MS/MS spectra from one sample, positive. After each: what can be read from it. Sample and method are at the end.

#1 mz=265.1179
181.083 = 2.5
173.061 = 2.9
163.107 = 3.0
162.089 = 4.3
151.087 = 2.9
147.078 = 9.7 (C5H11N2O3+)
146.063 = 3.7
137.079 = 2.8
136.075 = 18.7 (C8H10NO+ (piece *N=C(O)Cc1ccccc1))
135.088 = 2.9
134.100 = 3.2
132.081 = 3.2
131.056 = 7.2
130.050 = 100.0 (C5H8NO3+ (piece *C(CCC(=N)O)C(=O)O))
129.069 = 2.9 (C10H9+)
123.079 = 9.0
121.095 = 2.7
120.080 = 5.6
97.065 = 4.3
92.059 = 8.5
91.054 = 50.8 (C7H7+ benzyl/tropylium)
84.044 = 40.8 (C4H6NO+)
83.061 = 6.1 (C4H7N2+)
81.071 = 2.7
70.066 = 3.4
Call: Neutral formula C13H16N2O4 ([M+H]+); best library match Phenylacetylglutamine, SMILES N=C(O)CCC(N=C(O)Cc1ccccc1)C(=O)O. Belongs to Carboxylic acids and derivatives. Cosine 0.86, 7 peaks. Eluted at 113 s.

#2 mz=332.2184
332.221 = 4.1 (C15H30N3O5+ (precursor))
261.028 = 3.8
243.016 = 4.3
188.152 = 4.9
186.148 = 9.2 (C10H20NO2+)
174.129 = 8.5 (C12H16N+)
173.129 = 100.0 (C8H17N2O2+)
172.133 = 49.3 (C9H18NO2+)
169.079 = 4.5
156.101 = 7.9 (C8H14NO2+)
144.104 = 14.2 (C7H14NO2+)
139.005 = 4.6
138.093 = 5.3 (C8H12NO+)
137.058 = 4.1
127.124 = 26.3 (C7H15N2+)
110.097 = 12.0 (C7H12N+)
110.071 = 3.9
105.031 = 4.3 (C2H5N2O3+)
86.097 = 11.1 (C5H12N+)
84.080 = 9.1 (C5H10N+)
Call: C15H30N3O5+; most likely C15H29N3O5 as [M+H]+. No structure assigned. Likely class: Carboxylic acids and derivatives. Eluted at 130 s.

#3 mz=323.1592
235.129 = 3.2
202.086 = 3.1
198.118 = 4.5
178.088 = 3.6
175.024 = 2.9
165.069 = 3.2
164.070 = 18.3 (C9H10NO2+)
136.077 = 6.7 (C8H10NO+)
132.079 = 2.7
131.088 = 9.9
130.086 = 100.0 (C6H12NO2+)
121.066 = 3.3
120.079 = 6.9 (C8H10N+)
85.085 = 2.7
84.081 = 27.7 (C5H10N+)
82.069 = 2.7
Call: C16H23N2O5+; most likely C16H22N2O5 as [M+H]+. No structure assigned. Likely class: Carboxylic acids and derivatives. Eluted at 144 s.
Ranked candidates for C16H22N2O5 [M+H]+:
  0.14 CC(C)C(NCC(=O)O)C(=O)NC(Cc1ccccc1)C(=O)O (in silico)
  0.03 CC(C)C(NCC(=O)NC(Cc1ccccc1)C(=O)O)C(=O)O (in silico)
  0.83 something else

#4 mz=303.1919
193.063 = 5.3
168.082 = 5.7
158.153 = 8.7 (C9H20NO+)
145.104 = 11.1
144.101 = 100.0 (C7H14NO2+)
139.114 = 4.0
137.097 = 4.7 (C9H13O+)
124.075 = 7.4 (C7H10NO+)
109.064 = 5.9 (C7H9O+)
100.075 = 3.7
98.097 = 28.5 (C6H12N+)
97.070 = 3.9
86.095 = 4.3 (C5H12N+)
Call: C14H27N2O5+; most likely C14H26N2O5 as [M+H]+. No structure assigned. Eluted at 152 s.

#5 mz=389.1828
389.182 = 5.1 (C19H25N4O5+ (precursor))
372.152 = 4.6 (C19H22N3O5+)
297.144 = 3.4
246.126 = 6.9
245.097 = 8.5
230.144 = 3.3
229.096 = 4.4
225.083 = 7.3
218.129 = 9.1 (C12H16N3O+)
209.093 = 4.6 (C10H13N2O3+)
201.101 = 5.2 (C12H13N2O+)
197.094 = 3.2
197.064 = 7.9
196.060 = 100.0 (C9H10NO4+)
187.088 = 10.0 (C11H11N2O+)
183.079 = 7.4
171.076 = 4.0
159.091 = 6.1 (C10H11N2+)
145.105 = 5.4
144.103 = 27.7 (C7H14NO2+)
133.086 = 6.5
132.081 = 38.2 (C9H10N+)
130.066 = 14.4 (C9H8N+)
128.070 = 4.7 (C6H10NO2+)
120.082 = 21.1 (C8H10N+)
117.056 = 3.3
116.072 = 11.8 (C5H10NO2+)
110.095 = 3.7
100.061 = 4.5
99.055 = 18.0 (C4H7N2O+)
Call: C19H25N4O5+; most likely C19H24N4O5 as [M+H]+. No structure assigned. Eluted at 173 s.

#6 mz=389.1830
372.153 = 3.7
343.128 = 4.6 (C18H19N2O5+)
341.225 = 2.9
274.119 = 3.6
246.125 = 4.1 (C13H16N3O2+)
245.090 = 2.9
229.093 = 5.8 (C8H13N4O4+)
228.066 = 5.3 (C13H10NO3+)
226.089 = 3.5
225.087 = 12.5 (C10H13N2O4+)
222.097 = 3.3
218.131 = 7.7
201.098 = 3.8
198.069 = 3.7
197.091 = 8.0 (C9H13N2O3+)
197.065 = 9.7
196.061 = 100.0 (C9H10NO4+)
187.086 = 4.4 (C11H11N2O+)
183.075 = 5.7
178.089 = 7.3
171.076 = 6.3 (C7H11N2O3+)
152.071 = 3.0
150.053 = 5.3
144.103 = 3.3
137.057 = 4.8 (C3H9N2O4+)
133.084 = 5.9
132.081 = 27.1 (C9H10N+)
131.067 = 3.9
130.065 = 14.3 (C9H8N+)
128.072 = 3.2
120.081 = 8.3 (C8H10N+)
116.071 = 27.8 (C5H10NO2+)
114.054 = 2.9
105.071 = 4.7 (C8H9+)
100.056 = 2.8
99.055 = 16.3 (C4H7N2O+)
Call: C19H25N4O5+; most likely C19H24N4O5 as [M+H]+. No structure assigned. Eluted at 175 s.

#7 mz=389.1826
372.153 = 8.3 (C19H22N3O5+)
297.129 = 3.2
274.123 = 2.7
257.091 = 2.2
246.125 = 7.3
245.092 = 3.3
242.116 = 3.9
229.098 = 4.7 (C13H13N2O2+)
228.066 = 7.7 (C13H10NO3+)
225.087 = 8.1 (C10H13N2O4+)
219.134 = 2.1
218.131 = 7.6
197.092 = 11.7 (C9H13N2O3+)
197.065 = 13.1
196.061 = 100.0 (C9H10NO4+)
189.101 = 2.6
187.088 = 7.7 (C11H11N2O+)
183.077 = 5.2 (C8H11N2O3+)
157.096 = 4.6 (C7H13N2O2+)
150.055 = 2.7
133.083 = 2.9
132.081 = 36.0 (C9H10N+)
130.065 = 11.7 (C9H8N+)
128.071 = 5.8 (C6H10NO2+)
120.081 = 14.3 (C8H10N+)
116.070 = 16.5 (C5H10NO2+)
99.055 = 14.8 (C4H7N2O+)
86.096 = 2.3
84.081 = 3.3
Call: C19H25N4O5+; most likely C19H24N4O5 as [M+H]+. No structure assigned. Eluted at 183 s.

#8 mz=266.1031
163.111 = 2.2
148.061 = 23.5 (C5H10NO4+ (piece *NC(CCC(=O)O)C(=O)O))
131.054 = 5.3
130.050 = 79.5 (C5H8NO3+)
123.080 = 5.4
102.055 = 21.8 (C4H8NO2+)
92.057 = 5.3
91.054 = 100.0 (C7H7+ benzyl/tropylium)
85.048 = 3.6
85.029 = 2.4 (C4H5O2+)
84.044 = 58.0 (C4H6NO+)
Call: Level 2: N-Phenylacetylglutamic acid | C13H15NO5 | [M+H]+ | O=C(O)CCC(NC(=O)Cc1ccccc1)C(=O)O. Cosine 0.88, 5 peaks. Eluted at 194 s.

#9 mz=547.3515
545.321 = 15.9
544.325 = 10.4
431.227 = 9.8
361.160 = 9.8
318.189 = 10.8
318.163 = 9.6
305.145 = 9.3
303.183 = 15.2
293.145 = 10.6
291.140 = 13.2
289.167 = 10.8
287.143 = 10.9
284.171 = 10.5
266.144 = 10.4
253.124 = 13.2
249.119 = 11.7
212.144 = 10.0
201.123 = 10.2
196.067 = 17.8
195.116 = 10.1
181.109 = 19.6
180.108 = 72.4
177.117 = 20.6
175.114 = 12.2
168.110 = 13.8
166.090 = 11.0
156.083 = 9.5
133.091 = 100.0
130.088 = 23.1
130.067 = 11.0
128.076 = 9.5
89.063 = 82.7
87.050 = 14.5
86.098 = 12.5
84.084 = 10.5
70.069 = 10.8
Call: Not annotated. Eluted at 233 s.

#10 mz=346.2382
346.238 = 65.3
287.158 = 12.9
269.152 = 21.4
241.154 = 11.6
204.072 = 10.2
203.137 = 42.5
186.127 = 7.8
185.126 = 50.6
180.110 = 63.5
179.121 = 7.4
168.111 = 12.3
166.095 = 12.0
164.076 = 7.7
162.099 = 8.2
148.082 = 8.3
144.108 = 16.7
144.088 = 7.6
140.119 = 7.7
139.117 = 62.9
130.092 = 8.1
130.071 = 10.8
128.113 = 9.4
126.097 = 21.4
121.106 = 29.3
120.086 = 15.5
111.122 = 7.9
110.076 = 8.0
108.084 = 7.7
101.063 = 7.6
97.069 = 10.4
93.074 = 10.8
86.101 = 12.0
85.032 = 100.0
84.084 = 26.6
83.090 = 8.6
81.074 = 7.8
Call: Not annotated. Eluted at 240 s.

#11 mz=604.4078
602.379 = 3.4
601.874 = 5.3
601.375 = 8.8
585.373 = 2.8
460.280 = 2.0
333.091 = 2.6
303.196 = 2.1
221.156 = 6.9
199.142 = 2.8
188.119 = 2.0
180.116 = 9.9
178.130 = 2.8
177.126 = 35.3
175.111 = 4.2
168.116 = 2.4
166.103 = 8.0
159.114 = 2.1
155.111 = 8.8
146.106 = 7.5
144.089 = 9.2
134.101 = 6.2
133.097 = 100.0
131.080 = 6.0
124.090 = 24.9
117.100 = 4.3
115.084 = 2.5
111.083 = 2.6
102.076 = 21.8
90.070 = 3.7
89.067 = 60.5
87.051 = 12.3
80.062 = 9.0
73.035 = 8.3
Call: Not annotated. Eluted at 265 s.

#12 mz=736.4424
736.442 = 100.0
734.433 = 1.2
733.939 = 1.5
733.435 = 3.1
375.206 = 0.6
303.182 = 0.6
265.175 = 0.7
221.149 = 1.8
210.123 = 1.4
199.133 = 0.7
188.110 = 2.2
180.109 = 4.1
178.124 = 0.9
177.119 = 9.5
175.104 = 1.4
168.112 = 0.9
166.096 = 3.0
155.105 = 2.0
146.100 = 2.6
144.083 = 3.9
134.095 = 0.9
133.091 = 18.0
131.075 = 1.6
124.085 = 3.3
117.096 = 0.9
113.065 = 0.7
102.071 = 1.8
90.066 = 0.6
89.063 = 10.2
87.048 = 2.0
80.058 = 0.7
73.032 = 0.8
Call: Not annotated. Eluted at 271 s.

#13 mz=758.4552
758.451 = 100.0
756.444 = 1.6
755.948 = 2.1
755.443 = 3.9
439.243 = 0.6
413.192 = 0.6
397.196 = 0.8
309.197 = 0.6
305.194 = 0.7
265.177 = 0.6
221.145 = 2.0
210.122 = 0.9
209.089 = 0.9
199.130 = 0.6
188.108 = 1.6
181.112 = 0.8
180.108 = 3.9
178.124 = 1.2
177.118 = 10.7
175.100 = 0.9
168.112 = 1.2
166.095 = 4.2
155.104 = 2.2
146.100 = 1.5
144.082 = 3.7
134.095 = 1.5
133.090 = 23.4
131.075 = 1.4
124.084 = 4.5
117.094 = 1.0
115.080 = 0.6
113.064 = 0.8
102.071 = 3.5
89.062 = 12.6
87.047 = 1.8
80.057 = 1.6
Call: Unassigned. Eluted at 273 s.

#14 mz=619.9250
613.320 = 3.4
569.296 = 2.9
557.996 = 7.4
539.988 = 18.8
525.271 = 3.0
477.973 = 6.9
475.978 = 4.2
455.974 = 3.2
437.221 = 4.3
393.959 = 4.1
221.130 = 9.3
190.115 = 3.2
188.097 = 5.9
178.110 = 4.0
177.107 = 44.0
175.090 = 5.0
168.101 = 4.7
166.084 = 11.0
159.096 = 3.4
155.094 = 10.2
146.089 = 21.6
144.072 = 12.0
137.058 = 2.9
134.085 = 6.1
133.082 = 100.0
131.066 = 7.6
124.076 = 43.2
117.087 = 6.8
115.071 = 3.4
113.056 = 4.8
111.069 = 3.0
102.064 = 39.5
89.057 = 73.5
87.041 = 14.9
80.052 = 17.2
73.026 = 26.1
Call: Not annotated. Eluted at 304 s.

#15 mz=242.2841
242.285 = 91.7 (C16H36N+ (precursor))
187.226 = 2.9
186.222 = 39.0 (C12H28N+)
185.208 = 2.0
184.206 = 18.0 (C12H26N+)
143.162 = 6.8
142.159 = 100.0 (C9H20N+)
130.160 = 8.2 (C8H20N+)
128.143 = 4.4 (C8H18N+)
101.116 = 2.6
100.112 = 22.7 (C6H14N+)
Call: C16H36N, seen as [M]+; assigned to Tetrabutylammonium, CCCC[N+](CCCC)(CCCC)CCCC. Likely class: Organonitrogen compounds. Eluted at 306 s.
Ranked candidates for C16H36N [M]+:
  0.97 Tetrabutylammonium, CCCC[N+](CCCC)(CCCC)CCCC
  0.03 something else

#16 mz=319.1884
319.185 = 9.9
283.175 = 9.5
273.179 = 5.1
259.133 = 5.9 (C16H19O3+)
256.263 = 8.5
205.122 = 9.1 (C13H17O2+)
204.112 = 10.3
203.106 = 41.1 (C13H15O2+)
199.107 = 7.2
189.091 = 10.6 (C12H13O2+)
188.085 = 5.7
177.090 = 23.3 (C11H13O2+)
175.027 = 5.5
166.094 = 11.8
165.090 = 100.0 (C10H13O2+)
163.070 = 5.5
161.093 = 8.9
157.101 = 7.8 (C12H13+)
157.020 = 6.4
149.095 = 14.3 (C10H13O+)
137.094 = 14.9 (C9H13O+)
135.116 = 5.5 (C10H15+)
135.080 = 7.4 (C9H11O+)
133.100 = 6.0 (C10H13+)
125.093 = 5.5
123.081 = 9.9
121.101 = 8.0 (C9H13+)
121.063 = 5.8 (C8H9O+)
119.084 = 7.4 (C9H11+)
115.053 = 6.8 (C9H7+)
109.103 = 8.7
101.059 = 5.2 (C5H9O2+)
97.064 = 9.1 (C6H9O+)
95.085 = 7.5 (C7H11+)
93.068 = 9.8
87.042 = 5.0
Call: C19H27O4+; most likely C19H26O4 as [M+H]+. No structure assigned. Eluted at 320 s.

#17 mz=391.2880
373.275 = 21.0 (C24H37O3+)
356.270 = 12.3
355.266 = 39.6 (C24H35O2+)
337.255 = 9.8 (C24H33O+)
328.274 = 10.5
327.272 = 60.9
319.246 = 14.2 (C24H31+)
310.266 = 10.3
309.261 = 22.3 (C23H33+)
247.168 = 9.3 (C16H23O2+)
229.158 = 11.6 (C16H21O+)
216.185 = 14.0
215.182 = 100.0 (C16H23+)
213.168 = 19.8
211.151 = 11.1
201.167 = 22.3
199.150 = 15.6 (C15H19+)
187.150 = 23.9
185.135 = 12.8
175.150 = 13.0 (C13H19+)
173.132 = 10.9 (C13H17+)
171.119 = 12.6 (C13H15+)
161.134 = 19.9 (C12H17+)
159.119 = 28.3
151.078 = 9.8
149.132 = 9.1 (C11H17+)
147.118 = 35.7 (C11H15+)
145.103 = 19.1
137.099 = 13.8
135.118 = 13.4 (C10H15+)
133.102 = 20.7 (C10H13+)
123.081 = 18.8
121.102 = 19.2 (C9H13+)
119.086 = 10.2 (C9H11+)
107.087 = 24.5 (C8H11+)
95.086 = 10.9 (C7H11+)
Call: C24H38O4, seen as [M+H]+. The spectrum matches 12-Ketolithocholic acid, CC(CCC(=O)O)C1CCC2C3CCC4CC(O)CCC4(C)C3CC(=O)C12C (MSI level 2). Eluted at 329 s.

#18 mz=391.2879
356.270 = 10.8
355.266 = 53.1 (C24H35O2+)
337.256 = 21.6 (C24H33O+)
319.244 = 11.6 (C24H31+)
310.263 = 23.5
309.261 = 100.0 (C23H33+)
259.173 = 5.5
245.155 = 10.1 (C16H21O2+)
227.182 = 12.5 (C17H23+)
227.145 = 7.4
215.181 = 29.4 (C16H23+)
213.166 = 19.1 (C16H21+)
209.134 = 5.5 (C16H17+)
201.166 = 20.0 (C15H21+)
199.150 = 26.5 (C15H19+)
187.150 = 8.7 (C14H19+)
185.134 = 10.0 (C14H17+)
173.134 = 8.9 (C13H17+)
171.118 = 6.8 (C13H15+)
163.149 = 5.7 (C12H19+)
161.134 = 13.7 (C12H17+)
159.118 = 16.4 (C12H15+)
157.102 = 6.6 (C12H13+)
149.134 = 25.6 (C11H17+)
147.118 = 17.2 (C11H15+)
146.107 = 7.7
145.103 = 70.1 (C11H13+)
135.118 = 8.4 (C10H15+)
133.102 = 12.1 (C10H13+)
131.087 = 5.8 (C10H11+)
121.102 = 10.7 (C9H13+)
119.086 = 9.0 (C9H11+)
109.103 = 9.2 (C8H13+)
107.086 = 12.1 (C8H11+)
105.071 = 7.2 (C8H9+)
95.086 = 6.0 (C7H11+)
Call: Level 2: 12-Ketolithocholic acid | C24H38O4 | [M+H]+ | C12(C)C(=O)CC3C(CCC4CC(O)CCC43C)C1CCC2C(C)CCC(=O)O. Eluted at 342 s.

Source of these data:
Source: Homo sapiens
Mass spectrometer: maXis
Study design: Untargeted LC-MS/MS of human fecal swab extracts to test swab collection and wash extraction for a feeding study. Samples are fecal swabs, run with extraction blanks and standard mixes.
Material: feces (swab extract)
Method: C18 RP-UHPLC, positive ESI, Bruker maXis Impact HD
Extract: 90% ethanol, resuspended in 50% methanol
Study: feeding study
Accession: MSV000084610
